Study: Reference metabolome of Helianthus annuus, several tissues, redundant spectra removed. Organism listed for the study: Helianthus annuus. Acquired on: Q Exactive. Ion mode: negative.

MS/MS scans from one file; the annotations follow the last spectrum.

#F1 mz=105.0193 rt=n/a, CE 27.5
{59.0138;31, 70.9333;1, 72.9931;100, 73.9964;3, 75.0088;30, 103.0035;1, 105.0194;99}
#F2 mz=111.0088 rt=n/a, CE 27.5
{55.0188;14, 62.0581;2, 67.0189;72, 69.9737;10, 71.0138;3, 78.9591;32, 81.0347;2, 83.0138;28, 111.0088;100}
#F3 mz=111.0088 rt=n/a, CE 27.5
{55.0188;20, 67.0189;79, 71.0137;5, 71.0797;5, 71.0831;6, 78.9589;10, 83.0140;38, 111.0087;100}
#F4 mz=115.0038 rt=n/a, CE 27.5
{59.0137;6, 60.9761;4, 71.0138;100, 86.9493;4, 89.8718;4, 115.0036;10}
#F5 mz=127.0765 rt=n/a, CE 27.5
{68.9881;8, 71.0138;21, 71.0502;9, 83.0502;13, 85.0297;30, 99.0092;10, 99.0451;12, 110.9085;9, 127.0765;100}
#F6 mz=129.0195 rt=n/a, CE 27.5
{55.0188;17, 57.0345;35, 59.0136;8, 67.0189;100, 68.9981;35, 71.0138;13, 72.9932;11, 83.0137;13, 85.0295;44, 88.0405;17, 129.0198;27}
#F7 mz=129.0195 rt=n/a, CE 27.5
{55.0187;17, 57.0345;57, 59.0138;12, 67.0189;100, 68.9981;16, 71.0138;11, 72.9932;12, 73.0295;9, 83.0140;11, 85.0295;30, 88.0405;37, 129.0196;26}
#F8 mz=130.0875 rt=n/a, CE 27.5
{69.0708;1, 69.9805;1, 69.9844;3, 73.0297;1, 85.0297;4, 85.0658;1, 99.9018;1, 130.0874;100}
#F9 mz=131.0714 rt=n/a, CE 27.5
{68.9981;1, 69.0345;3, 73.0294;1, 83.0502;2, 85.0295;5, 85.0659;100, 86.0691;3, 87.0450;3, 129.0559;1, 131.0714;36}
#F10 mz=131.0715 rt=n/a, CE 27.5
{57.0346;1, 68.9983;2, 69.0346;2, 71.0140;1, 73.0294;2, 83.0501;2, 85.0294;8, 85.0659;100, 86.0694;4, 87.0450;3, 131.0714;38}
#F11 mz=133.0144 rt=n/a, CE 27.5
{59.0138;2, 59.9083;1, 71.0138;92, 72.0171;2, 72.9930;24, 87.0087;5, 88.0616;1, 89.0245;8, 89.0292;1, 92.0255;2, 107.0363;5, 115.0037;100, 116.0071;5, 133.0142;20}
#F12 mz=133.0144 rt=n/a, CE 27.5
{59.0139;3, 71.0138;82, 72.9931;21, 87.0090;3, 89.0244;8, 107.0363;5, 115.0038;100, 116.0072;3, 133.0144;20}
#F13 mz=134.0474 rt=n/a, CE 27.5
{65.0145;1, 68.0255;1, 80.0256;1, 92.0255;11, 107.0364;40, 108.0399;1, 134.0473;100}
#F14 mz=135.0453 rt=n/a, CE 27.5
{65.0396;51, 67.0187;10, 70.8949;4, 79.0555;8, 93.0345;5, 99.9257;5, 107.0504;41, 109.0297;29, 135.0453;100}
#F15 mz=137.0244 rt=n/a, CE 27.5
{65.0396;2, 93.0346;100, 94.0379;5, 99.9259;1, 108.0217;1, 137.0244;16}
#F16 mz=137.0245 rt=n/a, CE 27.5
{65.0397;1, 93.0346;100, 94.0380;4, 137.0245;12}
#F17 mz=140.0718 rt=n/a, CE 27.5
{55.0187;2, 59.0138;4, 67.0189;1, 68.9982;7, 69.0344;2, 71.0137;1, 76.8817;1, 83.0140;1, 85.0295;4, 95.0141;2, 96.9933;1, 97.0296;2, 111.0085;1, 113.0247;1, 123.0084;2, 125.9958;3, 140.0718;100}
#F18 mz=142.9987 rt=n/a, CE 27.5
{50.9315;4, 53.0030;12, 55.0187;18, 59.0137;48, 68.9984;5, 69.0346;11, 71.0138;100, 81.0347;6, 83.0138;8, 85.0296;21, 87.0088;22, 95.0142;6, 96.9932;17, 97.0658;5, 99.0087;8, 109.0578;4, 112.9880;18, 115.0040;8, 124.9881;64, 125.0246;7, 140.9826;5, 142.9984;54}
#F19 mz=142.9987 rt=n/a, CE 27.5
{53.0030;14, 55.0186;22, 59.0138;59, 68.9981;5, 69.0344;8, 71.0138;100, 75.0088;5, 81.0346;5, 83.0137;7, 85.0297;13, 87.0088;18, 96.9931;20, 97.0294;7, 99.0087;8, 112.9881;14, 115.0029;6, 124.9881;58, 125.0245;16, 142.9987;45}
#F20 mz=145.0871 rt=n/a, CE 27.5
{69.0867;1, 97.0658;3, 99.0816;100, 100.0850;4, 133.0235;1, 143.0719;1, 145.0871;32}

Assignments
F1 (105.0193): The ion is C3H5O4-.
Peak assignments: 105.0194: precursor; 75.0088: C2H3O3- loss of CH2O; 72.9931: C2HO3- loss of CH4O; 59.0138: C2H3O2- loss of CH2O2
F2 (111.0088): Ion C5H3O3-, likely [M-H]- of C5H4O3; structure open. (p = 0.98).
Peak assignments: 111.0088: precursor; 83.0138: C4H3O2- loss of CO; 67.0189: C4H3O- loss of CO2; 55.0188: C3H3O- loss of C2O2
Ranked candidates for C5H4O3 [M-H]-: 3-hydroxy-2H-pyran-2-one, O=c1occcc1O, p=0.30; 5-hydroxyfuran-2-carbaldehyde, O=Cc1ccc(O)o1, p=0.11; 3-hydroxyfuran-2-carbaldehyde, O=Cc1occc1O, p=0.06; 5-hydroxypyran-2-one, O=c1ccc(O)co1, p=0.05; 5-hydroxycyclopent-3-ene-1,2-dione, O=C1C=CC(O)C1=O (in silico), p=0.03; other, p=0.45
F3 (111.0088): Ion C5H3O3-, likely [M-H]- of C5H4O3; structure open. (p = 0.97).
Peak assignments: 111.0087: precursor; 83.0140: C4H3O2- loss of CO; 67.0189: C4H3O- loss of CO2; 55.0188: C3H3O- loss of C2O2
Ranked candidates for C5H4O3 [M-H]-: 3-hydroxy-2H-pyran-2-one, O=c1occcc1O, p=0.30; 5-hydroxyfuran-2-carbaldehyde, O=Cc1ccc(O)o1, p=0.11; 3-hydroxyfuran-2-carbaldehyde, O=Cc1occc1O, p=0.06; 5-hydroxypyran-2-one, O=c1ccc(O)co1, p=0.05; 5-hydroxycyclopent-3-ene-1,2-dione, O=C1C=CC(O)C1=O (in silico), p=0.03; other, p=0.45
F4 (115.0038): Ion C4H3O4-, likely [M-H]- of C4H4O4; structure open. (p = 0.99).
Peak assignments: 115.0036: precursor; 71.0138: C3H3O2- loss of CO2; 59.0137: C2H3O2- loss of C2O2
Ranked candidates for C4H4O4 [M-H]-: Fumaric acid, O=C(O)C=CC(=O)O, p=0.48; 2-oxooxetane-3-carboxylic acid, O=C(O)C1COC1=O, p=0.08; 2-methyl-3-oxooxirane-2-carboxylic acid, CC1(C(=O)O)OC1=O, p=0.06; other, p=0.38
F5 (127.0765): Ion C7H11O2-, likely [M-H]- of C7H12O2; structure open. (p = 0.90).
Peak assignments: 127.0765: precursor; 99.0451: C5H7O2- loss of C2H4; 85.0297: C4H5O2- loss of C3H6; 83.0502: C5H7O- loss of C2H4O; 71.0502: C4H7O- loss of C3H4O; 71.0138: C3H3O2- loss of C4H8
Ranked candidates for C7H12O2 [M-H]-: Cyclohexanecarboxylic acid, O=C(O)C1CCCCC1, p=0.16; 2,3-dimethylcyclobutane-1-carboxylic acid, CC1CC(C(=O)O)C1C, p=0.04; other, p=0.80
F6 (129.0195): The ion is C5H5O4-.
Peak assignments: 129.0198: precursor; 85.0295: C4H5O2- loss of CO2; 83.0137: C4H3O2- loss of CH2O2; 72.9932: C2HO3- loss of C3H4O; 71.0138: C3H3O2- loss of C2H2O2; 68.9981: C3HO2- loss of C2H4O2; 67.0189: C4H3O- loss of CH2O3; 59.0136: C2H3O2- loss of C3H2O2; 57.0345: C3H5O- loss of C2O3; 55.0188: C3H3O- loss of C2H2O3
F7 (129.0195): The ion is C5H5O4-. (p = 1.00).
Peak assignments: 129.0196: precursor; 85.0295: C4H5O2- loss of CO2; 83.0140: C4H3O2- loss of CH2O2; 73.0295: C3H5O2- loss of C2O2; 72.9932: C2HO3- loss of C3H4O; 71.0138: C3H3O2- loss of C2H2O2; 68.9981: C3HO2- loss of C2H4O2; 67.0189: C4H3O- loss of CH2O3; 59.0138: C2H3O2- loss of C3H2O2; 57.0345: C3H5O- loss of C2O3; 55.0187: C3H3O- loss of C2H2O3
F8 (130.0875): Ion C6H12NO2-, likely [M-H]- of C6H13NO2; structure open. (p = 0.93).
Peak assignments: 130.0874: precursor; 85.0658: C5H9O- loss of CH3NO; 85.0297: C4H5O2- loss of C2H7N; 73.0297: C3H5O2- loss of C3H7N; 69.0708: C5H9- loss of CH3NO2
F9 (131.0714): The ion is C6H11O3-. (p = 1.00).
Peak assignments: 131.0714: precursor; 85.0659: C5H9O- loss of CH2O2; 85.0295: C4H5O2- loss of C2H6O
F10 (131.0715): The ion is C6H11O3-. (p = 1.00).
Peak assignments: 131.0714: precursor; 85.0659: C5H9O- loss of CH2O2; 85.0294: C4H5O2- loss of C2H6O
F11 (133.0144): The ion is C4H5O5-.
Peak assignments: 133.0142: precursor; 115.0037: C4H3O4- loss of H2O; 89.0245: C3H5O3- loss of CO2; 87.0087: C3H3O3- loss of CH2O2; 72.9930: C2HO3- loss of C2H4O2; 71.0138: C3H3O2- loss of CH2O3
F12 (133.0144): The ion is C4H5O5-. Class: Hydroxy acids and derivatives.
Peak assignments: 133.0144: precursor; 115.0038: C4H3O4- loss of H2O; 89.0244: C3H5O3- loss of CO2; 72.9931: C2HO3- loss of C2H4O2; 71.0138: C3H3O2- loss of CH2O3
F13 (134.0474): Putatively Adenine (C5H5N5, [M-H]-): Nc1nc[nH]c2ncnc1-2.
Peak assignments: 134.0473: precursor; 107.0364: C4H3N4- loss of HCN; 92.0255: C4H2N3- loss of CH2N2; 80.0256: C3H2N3- loss of C2H2N2; 65.0145: C3HN2- loss of C2H3N3
F14 (135.0453): The ion is C8H7O2-. (p = 1.00).
Peak assignments: 135.0453: precursor; 109.0297: C6H5O2- loss of C2H2; 107.0504: C7H7O- loss of CO; 93.0345: C6H5O- loss of C2H2O; 79.0555: C6H7- loss of C2O2; 67.0187: C4H3O- loss of C4H4O; 65.0396: C5H5- loss of C3H2O2
F15 (137.0244): Ion C7H5O3-, likely [M-H]- of C7H6O3; structure open. (p = 0.99).
Peak assignments: 137.0244: precursor; 93.0346: C6H5O- loss of CO2
Ranked candidates for C7H6O3 [M-H]-: Salicylic acid, O=C(O)c1ccccc1O, p=0.31; 3-hydroxybenzoic acid, O=C(O)c1cccc(O)c1, p=0.11; 4-Hydroxybenzoic acid, O=C(O)c1ccc(O)cc1, p=0.10; other, p=0.48
F16 (137.0245): Ion C7H5O3-, likely [M-H]- of C7H6O3; structure open.
Peak assignments: 137.0245: precursor; 93.0346: C6H5O- loss of CO2
Ranked candidates for C7H6O3 [M-H]-: Salicylic acid, O=C(O)c1ccccc1O, p=0.43; 4-oxocyclohexa-2,5-diene-1-carboxylic acid, O=C1C=CC(C(=O)O)C=C1, p=0.12; O=C(O)C1=CC(=CO)C=C1, p=0.08; 3-hydroxybenzoic acid, O=C(O)c1cccc(O)c1, p=0.07; other, p=0.30
F17 (140.0718): The ion is C7H10NO2-. (p = 1.00).
Peak assignments: 140.0718: precursor; 97.0296: C5H5O2- loss of C2H5N; 95.0141: C5H3O2- loss of C2H7N; 85.0295: C4H5O2- loss of C3H5N; 83.0140: C4H3O2- loss of C3H7N; 71.0137: C3H3O2- loss of C4H7N; 69.0344: C4H5O- loss of C3H5NO; 68.9982: C3HO2- loss of C4H9N; 67.0189: C4H3O- loss of C3H7NO; 59.0138: C2H3O2- loss of C5H7N; 55.0187: C3H3O- loss of C4H7NO
F18 (142.9987): The ion is C5H3O5-.
Peak assignments: 142.9984: precursor; 115.0040: C4H3O4- loss of CO; 112.9880: C4HO4- loss of CH2O; 99.0087: C4H3O3- loss of CO2; 96.9932: C4HO3- loss of CH2O2; 87.0088: C3H3O3- loss of C2O2; 71.0138: C3H3O2- loss of C2O3; 68.9984: C3HO2- loss of C2H2O3; 59.0137: C2H3O2- loss of C3O3; 55.0187: C3H3O- loss of C2O4; 53.0030: C3HO- loss of C2H2O4
F19 (142.9987): The ion is C5H3O5-. (p = 0.99).
Peak assignments: 142.9987: precursor; 112.9881: C4HO4- loss of CH2O; 99.0087: C4H3O3- loss of CO2; 96.9931: C4HO3- loss of CH2O2; 87.0088: C3H3O3- loss of C2O2; 71.0138: C3H3O2- loss of C2O3; 68.9981: C3HO2- loss of C2H2O3; 59.0138: C2H3O2- loss of C3O3; 55.0186: C3H3O- loss of C2O4; 53.0030: C3HO- loss of C2H2O4
F20 (145.0871): The ion is C7H13O3-. (p = 1.00).
Peak assignments: 145.0871: precursor; 99.0816: C6H11O- loss of CH2O2
